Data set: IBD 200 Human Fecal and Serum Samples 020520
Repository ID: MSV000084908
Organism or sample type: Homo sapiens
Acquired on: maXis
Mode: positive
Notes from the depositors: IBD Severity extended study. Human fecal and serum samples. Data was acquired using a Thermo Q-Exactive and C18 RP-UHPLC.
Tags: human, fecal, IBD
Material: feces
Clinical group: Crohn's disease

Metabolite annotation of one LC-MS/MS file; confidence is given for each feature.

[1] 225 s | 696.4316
89.060|73 C4H9O2+
133.086|100
177.114|45
219.122|14 C10H19O5+
221.138|19
679.409|22 C30H63O16+
Which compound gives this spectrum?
The ion is C30H66NO16+. Class: Organooxygen compounds.

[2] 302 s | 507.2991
58.040|10
73.028|48 C3H5O2+
80.055|21
87.045|10 C4H7O2+
89.060|57
102.067|20
115.076|8 C6H11O2+
124.081|29
133.085|100
134.090|7
137.064|9
144.076|25
146.092|22
168.108|8
177.111|60
188.101|15
221.141|10
232.128|8
284.134|8
327.196|7 C21H27O3+
375.205|7
494.273|7
Which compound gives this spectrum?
The ion is C29H44KN2O3+. Another ion of the same compound would help confirm this.

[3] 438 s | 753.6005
149.132|7 C11H17+
163.150|8 C12H19+
181.121|4 C11H17O2+
195.137|7 C12H19O2+
245.226|5 C18H29+
249.184|6 C16H25O2+
263.201|7 C17H27O2+
323.271|9 C24H35+
341.284|16 C24H37O+
342.289|5
359.294|100 C24H39O2+
360.298|28
361.300|5
Best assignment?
The ion is C48H81O6+. Class: Steroids and steroid derivatives.

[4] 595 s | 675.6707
95.085|5 C7H11+
97.101|10 C7H13+
111.118|6 C8H15+
114.092|6 C6H12NO+
121.102|5 C9H13+
125.096|8 C8H13O+
135.118|9 C10H15+
149.132|5 C11H17+
212.201|7 C13H26NO+
240.231|4 C15H30NO+
303.305|13 C22H39+
321.316|25 C22H41O+
322.318|6
338.342|100 C22H44NO+
339.345|26
Which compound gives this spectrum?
The ion is C44H87N2O2+. Class: Fatty Acyls.
